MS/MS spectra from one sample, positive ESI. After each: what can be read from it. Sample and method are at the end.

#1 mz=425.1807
**major (over 33%)** 287.1287 [C17H19O4+] 347.1497 [C19H23O6+ loss of C2H6O3] 375.1440 83.0501 [C5H7O+] 227.1079 [C15H15O2+] 329.1390 [C19H21O5+ loss of C2H8O4] 109.0656 [C7H9O+] 407.1670 241.1230 [C16H17O2+] 269.1179 315.1232 [C18H19O5+] 301.1441 [C18H21O4+] 255.1020 333.1339 [C18H21O6+ loss of C3H8O3] 119.0862 [C9H11+] 123.0810 95.0499 [C6H7O+] 273.1130 [C16H17O4+] 107.0863 [C8H11+] 121.1019 93.0707 [C7H9+] 389.1558
Annotation: Ion formula C21H29O9+; adduct and structure open. Elutes at 451 s.

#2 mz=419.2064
**major (over 33%)** 119.0862 [C9H11+] 135.0809 109.0656 [C7H9O+] 107.0862 [C8H11+] 401.2029 83.0501 [C5H7O+] 81.0708 [C6H9+] 145.1016 105.0707 [C8H9+] 95.0499 [C6H7O+] 133.1018 161.0966 [C11H13O+] 147.0808 [C10H11O+] 171.1170 [C13H15+] 95.0864 [C7H11+] 93.0708 [C7H9+] 341.1764 [C21H25O4+ loss of C2H6O3] 157.1022 [C12H13+] 288.2901 359.1495 [C20H23O6+ loss of C3H8O] 159.0811 [C11H11O+] 123.0812
Annotation: Ion formula C23H31O7+; adduct and structure open. Elutes at 452 s.
Possible structures for C23H30O7 [M+H]+ (probability): CC(C)OC1C2(C(C)C)OC2C2OC23C12OC2CC1(O)C2=C(CCC13C)C(=O)OC2: 6% | CC(C)OC1C2(C(C)C)OC2C2OC23C2(C)CC(O)C4=C(COC4=O)C2CC2OC213: 4% | Picrasin B acetate, COC1=C(C)C2CC(=O)OC3CC4C(C)CC(OC(C)=O)C(=O)C4(C)C(C1=O)C32C: 4% | not listed: 86%

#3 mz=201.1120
**major (over 33%)** 123.0809 151.0757 [C9H11O2+ loss of CH6O2]
**moderate (8 to 33%)** 95.0863 [C7H11+] 105.0705 [C8H9+ loss of C2H8O4] 171.1045 81.0708 [C6H9+]
**minor (up to 8%)** 183.1021 [C10H15O3+ loss of H2O] 141.0913 [C8H13O2+ loss of C2H4O2] 152.0791 170.0967 124.0842 133.0652 [C9H9O+ loss of CH8O3] 79.0551 [C6H7+] 169.0861 [C9H13O3+ loss of CH4O]
Annotation: Ion formula C10H17O4+; adduct and structure open. Elutes at 452 s.

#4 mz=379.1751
**major (over 33%)** 361.1648 [C20H25O6+ loss of H2O] 301.1441 [C18H21O4+ loss of C2H6O3] 379.1770 [C20H27O7+ (precursor)] 241.1232 [C16H17O2+] 255.1387 [C17H19O2+] 283.1333 [C18H19O3+ loss of C2H8O4] 273.1491 [C17H21O3+] 287.1285 [C17H19O4+ loss of C3H8O3] 259.1335 [C16H19O3+] 213.1283 [C15H17O+] 173.0966 [C12H13O+] 315.1597 [C19H23O4+ loss of CH2O2 + H2O] 157.1017 [C12H13+] 333.1703 [C19H25O5+ loss of CH2O2] 199.1122 [C14H15O+] 227.1077 [C15H15O2+] 319.1552 [C18H23O5+ loss of C2H4O2] 145.1015 119.0861 [C9H11+] 347.1506 [C19H23O6+ loss of CH4O] 343.1543 [C20H23O5+ loss of 2 H2O] 329.1393 [C19H21O5+ loss of CH6O2]
Annotation: C20H27O7+; most likely C20H26O7 as [M+H]+. No structure assigned. Elutes at 453 s.

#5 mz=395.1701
**major (over 33%)** 317.1388 [C18H21O5+ loss of C2H6O3] 257.1177 [C16H17O3+] 229.1227 [C15H17O2+] 377.1599 [C20H25O7+ loss of H2O] 215.1073 [C14H15O2+] 345.1336 [C19H21O6+ loss of CH6O2] 303.1233 [C17H19O5+ loss of C3H8O3] 271.1332 [C17H19O3+] 285.1129 [C17H17O4+] 201.0916 [C13H13O2+] 299.1282 [C18H19O4+ loss of C2H8O4] 107.0862 [C8H11+] 275.1284 [C16H19O4+] 173.0964 [C12H13O+] 109.0655 [C7H9O+] 243.1014 159.1171 [C12H15+] 211.1124 [C15H15O+] 395.1724 [C20H27O8+ (precursor)] 363.1444 [C19H23O7+ loss of CH4O] 119.0861 [C9H11+] 331.1544 [C19H23O5+ loss of CH2O2 + H2O]
Annotation: C20H27O8+; most likely C20H26O8 as [M+H]+. No structure assigned. Elutes at 454 s.

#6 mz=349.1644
**major (over 33%)** 349.1661 [C19H25O6+ (precursor)] 331.1547 [C19H23O5+ loss of H2O] 303.1598 [C18H23O4+ loss of CH2O2] 271.1335 [C17H19O3+ loss of C2H6O3] 243.1385 [C16H19O2+] 229.1225 [C15H17O2+] 289.1442 [C17H21O4+ loss of C2H4O2] 285.1494 [C18H21O3+ loss of CH2O2 + H2O] 119.0861 [C9H11+] 173.0963 [C12H13O+] 211.1126 [C15H15O+] 157.1015 [C12H13+] 257.1182 [C16H17O3+ loss of C3H8O3] 187.1120 [C13H15O+] 107.0863 [C8H11+] 171.1170 [C13H15+] 215.1075 [C14H15O2+] 225.1285 [C16H17O+] 145.1016 159.1172 [C12H15+] 109.0656 [C7H9O+] 201.0916 [C13H13O2+]
Annotation: Ion formula C19H25O6+; adduct and structure open. Elutes at 456 s.

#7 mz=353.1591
**major (over 33%)** 275.1293 [C16H19O4+ loss of C2H6O3] 335.1504 [C18H23O6+ loss of H2O] 215.1071 [C14H15O2+] 187.1121 [C13H15O+] 173.0965 [C12H13O+] 261.1122 229.1226 [C15H17O2+] 233.1173 201.0912 [C13H13O2+] 243.1018 [C15H15O3+] 353.1610 [C18H25O7+ (precursor)] 247.1327 303.1242 [C17H19O5+ loss of CH6O2] 109.0655 [C7H9O+] 257.1173 321.1355 [C17H21O6+ loss of CH4O] 159.1171 [C12H15+] 133.1016 219.1019 [C13H15O3+] 289.1447 [C17H21O4+ loss of CH2O2 + H2O] 191.1070 [C12H15O2+] 293.1401 [C16H21O5+ loss of C2H4O2]
Annotation: C18H25O7+; most likely C18H24O7 as [M+H]+. No structure assigned. Elutes at 458 s.

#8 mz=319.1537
**major (over 33%)** 319.1555 [C18H23O5+ (precursor)] 301.1442 [C18H21O4+ loss of H2O] 259.1336 [C16H19O3+ loss of C2H4O2] 273.1492 [C17H21O3+ loss of CH2O2] 213.1276 [C15H17O+] 171.1172 [C13H15+] 91.0550 [C7H7+] 199.1122 [C14H15O+] 241.1233 [C16H17O2+ loss of C2H6O3] 157.1016 [C12H13+]
**moderate (8 to 33%)** 185.1327 [C14H17+] 231.1378 185.0968 [C13H13O+] 255.1391 [C17H19O2+ loss of CH2O2 + H2O] 145.1015 213.0917 [C14H13O2+] 119.0861 [C9H11+] 227.1075 [C15H15O2+ loss of C3H8O3] 301.1808 135.0809 159.1172 [C12H15+] 227.1440 [C16H19O+ loss of C2H4O4]
Annotation: Ion formula C18H23O5+; adduct and structure open. Elutes at 459 s.

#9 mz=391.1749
**major (over 33%)** 391.1750 [C21H27O7+ (precursor)] 149.0238 [C8H5O3+] 313.1436 [C19H21O4+ loss of C2H6O3] 331.1549 [C19H23O5+ loss of C2H4O2] 373.1646 285.1493 [C18H21O3+] 345.1701 [C20H25O5+ loss of CH2O2] 119.0862 [C9H11+] 211.1125 [C15H15O+] 109.0654 [C7H9O+] 271.1336 [C17H19O3+] 93.0707 [C7H9+] 107.0863 [C8H11+] 83.0500 [C5H7O+] 253.1241 [C17H17O2+] 327.1594 [C20H23O4+ loss of CH2O2 + H2O] 299.1288 [C18H19O4+ loss of C3H8O3] 161.0965 [C11H13O+] 95.0500 [C6H7O+] 157.1016 [C12H13+] 267.1386 [C18H19O2+] 359.1528
Annotation: Ion formula C21H27O7+; adduct and structure open. Elutes at 459 s.

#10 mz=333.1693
**major (over 33%)** 333.1709 [C19H25O5+ (precursor)] 287.1650 [C18H23O3+ loss of CH2O2] 315.1595 [C19H23O4+ loss of H2O] 273.1492 [C17H21O3+ loss of C2H4O2] 269.1543 [C18H21O2+ loss of CH2O2 + H2O] 227.1079 [C15H15O2+] 255.1387 [C17H19O2+ loss of C2H6O3] 199.1127 [C14H15O+] 227.1433 [C16H19O+]
**moderate (8 to 33%)** 213.1280 [C15H17O+] 171.1173 [C13H15+] 119.0860 [C9H11+] 273.1135 [C16H17O4+ loss of C3H8O] 241.1236 [C16H17O2+ loss of C3H8O3] 107.0862 [C8H11+] 157.1016 [C12H13+] 213.0922 [C14H13O2+] 185.0964 [C13H13O+] 187.1121 [C13H15O+] 159.1172 [C12H15+] 95.0863 [C7H11+] 229.1229 [C15H17O2+]
Annotation: Ion formula C19H25O5+; adduct and structure open. Elutes at 460 s.

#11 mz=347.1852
**major (over 33%)** 347.1876 [C20H27O5+ (precursor)] 329.1752 [C20H25O4+ loss of H2O] 156.1026 241.1231 [C16H17O2+] 167.0710 [C9H11O3+] 283.1697 [C19H23O2+ loss of CH2O2 + H2O] 227.1075 [C15H15O2+] 301.1806 [C19H25O3+ loss of CH2O2] 149.0602 [C9H9O2+] 287.1290 [C17H19O4+ loss of C3H8O] 121.0654 [C8H9O+] 213.1282 [C15H17O+] 171.1172 [C13H15+] 95.0864 [C7H11+] 81.0709 [C6H9+] 199.1124 [C14H15O+] 107.0862 [C8H11+] 93.0707 [C7H9+] 329.1391 301.1442 [C18H21O4+ loss of C2H6O] 119.0862 [C9H11+] 133.1017
Annotation: Ion formula C20H27O5+; adduct and structure open. Elutes at 460 s.

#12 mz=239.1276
**major (over 33%)** 179.1070 [C11H15O2+ loss of C2H4O2] 111.0447 [C6H7O2+] 207.1021 [C12H15O3+ loss of CH4O] 125.0966 [C8H13O+] 137.0965 [C9H13O+] 85.0293 [C4H5O2+] 221.1177 [C13H17O3+ loss of H2O] 161.0965 [C11H13O+ loss of C2H6O3] 239.1276 [C13H19O4+ (precursor)]
**moderate (8 to 33%)** 109.1019 [C8H13+] 95.0864 [C7H11+] 109.0655 [C7H9O+] 107.0863 [C8H11+] 111.0811 [C7H11O+] 97.0656 [C6H9O+] 133.1016 193.1228 [C12H17O2+ loss of CH2O2] 119.0862 [C9H11+] 163.0757 [C10H11O2+ loss of C3H8O2] 139.0757 [C8H11O2+] 179.0712 [C10H11O3+ loss of C3H8O] 123.0809
Annotation: Ion formula C13H19O4+; adduct and structure open. Elutes at 461 s.

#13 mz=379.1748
**major (over 33%)** 301.1442 [C18H21O4+ loss of C2H6O3] 361.1650 [C20H25O6+ loss of H2O] 379.1769 [C20H27O7+ (precursor)] 241.1228 [C16H17O2+] 273.1492 [C17H21O3+] 315.1598 [C19H23O4+ loss of CH2O2 + H2O] 259.1328 319.1557 [C18H23O5+ loss of C2H4O2] 329.1391 [C19H21O5+ loss of CH6O2] 333.1707 [C19H25O5+ loss of CH2O2] 215.1077 [C14H15O2+] 255.1380 245.1179 [C15H17O3+] 95.0863 [C7H11+] 213.1277 [C15H17O+] 287.1287 [C17H19O4+ loss of C3H8O3] 227.1080 [C15H15O2+] 107.0862 [C8H11+] 173.0967 [C12H13O+] 157.1015 [C12H13+] 283.1335 [C18H19O3+ loss of C2H8O4] 199.1123 [C14H15O+]
Annotation: Ion formula C20H27O7+; adduct and structure open. Elutes at 463 s.

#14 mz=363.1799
**major (over 33%)** 363.1830 [C20H27O6+ (precursor)] 345.1707 [C20H25O5+ loss of H2O] 285.1492 [C18H21O3+ loss of C2H6O3] 299.1650 [C19H23O3+ loss of CH2O2 + H2O] 317.1754 [C19H25O4+ loss of CH2O2] 257.1542 [C17H21O2+] 303.1599 [C18H23O4+ loss of C2H4O2] 215.1077 [C14H15O2+] 327.1596 [C20H23O4+ loss of 2 H2O] 257.1179 [C16H17O3+] 157.1017 [C12H13+] 243.1024 [C15H15O3+] 243.1385 [C16H19O2+] 229.1231 [C15H17O2+] 119.0862 [C9H11+] 171.1170 [C13H15+] 285.1131 [C17H17O4+ loss of C3H10O2] 107.0863 [C8H11+] 303.1243 [C17H19O5+ loss of C3H8O] 159.1172 [C12H15+] 211.1129 [C15H15O+] 197.1333 [C15H17+]
Annotation: C20H27O6+; most likely C20H26O6 as [M+H]+. No structure assigned. Elutes at 465 s.

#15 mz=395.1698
**major (over 33%)** 317.1389 [C18H21O5+ loss of C2H6O3] 257.1179 [C16H17O3+] 215.1075 [C14H15O2+] 229.1226 [C15H17O2+] 299.1287 [C18H19O4+ loss of C2H8O4] 285.1132 [C17H17O4+] 243.1016 377.1603 [C20H25O7+ loss of H2O] 173.0965 [C12H13O+] 345.1341 [C19H21O6+ loss of CH6O2] 303.1243 [C17H19O5+ loss of C3H8O3] 119.0862 [C9H11+] 335.1507 [C18H23O6+ loss of C2H4O2] 271.1334 [C17H19O3+] 395.1706 [C20H27O8+ (precursor)] 109.0654 [C7H9O+] 363.1436 95.0864 [C7H11+] 275.1288 [C16H19O4+] 289.1443 [C17H21O4+] 187.1124 [C13H15O+] 171.1171 [C13H15+]
Annotation: C20H27O8+; most likely C20H26O8 as [M+H]+. No structure assigned. Elutes at 466 s.

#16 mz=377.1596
**major (over 33%)** 377.1601 [C20H25O7+ (precursor)] 299.1282 [C18H19O4+ loss of C2H6O3] 317.1393 [C18H21O5+ loss of C2H4O2] 359.1864 359.1492 [C20H23O6+ loss of H2O] 271.1337 [C17H19O3+] 331.1546 [C19H23O5+ loss of CH2O2] 107.0862 [C8H11+] 173.0963 [C12H13O+] 299.1647 [C19H23O3+ loss of CH2O4] 257.1171 239.1083 [C16H15O2+] 215.1074 [C14H15O2+] 109.0655 [C7H9O+] 243.1388 [C16H19O2+] 95.0864 [C7H11+] 211.1130 [C15H15O+] 119.0861 [C9H11+] 121.1019 285.1495 [C18H21O3+ loss of C2H4O4] 317.1758 253.1240 [C17H17O2+]
Annotation: Ion formula C20H25O7+; adduct and structure open. Elutes at 466 s.

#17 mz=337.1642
**major (over 33%)** 337.1670 [C18H25O6+ (precursor)] 319.1560 [C18H23O5+ loss of H2O] 259.1346 [C16H19O3+ loss of C2H6O3] 231.1383 [C15H19O2+] 217.1223 213.1281 [C15H17O+] 291.1609 [C17H23O4+ loss of CH2O2] 189.0916 [C12H13O2+] 231.1030 [C14H15O3+] 245.1175 [C15H17O3+ loss of C3H8O3] 171.1173 [C13H15+] 217.0861 [C13H13O3+] 173.0966 [C12H13O+] 273.1500 [C17H21O3+ loss of CH2O2 + H2O] 203.1073 [C13H15O2+] 145.1022 199.1124 [C14H15O+] 277.1100 161.0966 [C11H13O+] 157.1018 [C12H13+] 107.0863 [C8H11+] 301.1451 [C18H21O4+ loss of 2 H2O]
Annotation: C18H25O6+; most likely C18H24O6 as [M+H]+. No structure assigned. Elutes at 466 s.

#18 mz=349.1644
**major (over 33%)** 349.1659 [C19H25O6+ (precursor)] 331.1545 [C19H23O5+ loss of H2O] 243.1388 [C16H19O2+] 229.1229 [C15H17O2+] 303.1600 [C18H23O4+ loss of CH2O2] 289.1445 [C17H21O4+ loss of C2H4O2] 271.1336 [C17H19O3+ loss of C2H6O3] 285.1494 [C18H21O3+ loss of CH2O2 + H2O] 215.1075 [C14H15O2+] 257.1542 [C17H21O2+ loss of C2H4O4] 257.1180 [C16H17O3+ loss of C3H8O3] 107.0863 [C8H11+] 187.1120 [C13H15O+] 119.0861 [C9H11+] 201.0914 [C13H13O2+] 173.0964 [C12H13O+] 331.1912 225.1286 [C16H17O+] 171.1171 [C13H15+] 317.1407 [C18H21O5+ loss of CH4O] 145.1016 157.1016 [C12H13+]
Annotation: C19H25O6+; most likely C19H24O6 as [M+H]+. No structure assigned. Elutes at 467 s.

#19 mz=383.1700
**major (over 33%)** 245.1176 [C15H17O3+] 305.1392 [C17H21O5+ loss of C2H6O3] 287.1286 [C17H19O4+ loss of C2H8O4] 203.1073 [C13H15O2+] 273.1127 [C16H17O4+] 119.0861 [C9H11+] 231.1020 [C14H15O3+] 109.0655 [C7H9O+] 227.1077 333.1333 259.1329 157.1015 [C12H13+] 185.0963 [C13H13O+] 199.1124 [C14H15O+] 189.0913 [C12H13O2+] 365.1577 217.1225 [C14H17O2+] 107.0862 [C8H11+] 123.0809 161.0965 [C11H13O+] 173.0963 [C12H13O+] 83.0500 [C5H7O+]
Annotation: C19H27O8+; most likely C19H26O8 as [M+H]+. No structure assigned. Elutes at 467 s.

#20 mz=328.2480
**major (over 33%)** 158.1180 [C8H16NO2+] 328.2499 [C18H34NO4+ (precursor)] 176.1285 [C8H18NO3+] 140.1073 [C8H14NO+]
**moderate (8 to 33%)** 141.0913 123.0809 95.0863 98.0972 81.0708 311.2217
**minor (up to 8%)** 99.0812 98.0608 159.1211 112.1128 [C7H14N+] 135.1172 [C10H15+] 69.0709 88.0401
Annotation: [M+H]+ of C18H33NO4; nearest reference CC(C)CC1NC(=O)CCCCCCCC(C)OC(=O)CC1O, or a close isomer. Elutes at 468 s.

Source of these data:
Source given for the study: environmental samples
Preparation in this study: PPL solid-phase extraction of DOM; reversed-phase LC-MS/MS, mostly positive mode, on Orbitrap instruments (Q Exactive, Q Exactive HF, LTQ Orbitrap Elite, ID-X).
Sample metadata: method: laboratory 12; material: marine dissolved organic matter, PPL extract; extract: PPL solid-phase extraction
Study: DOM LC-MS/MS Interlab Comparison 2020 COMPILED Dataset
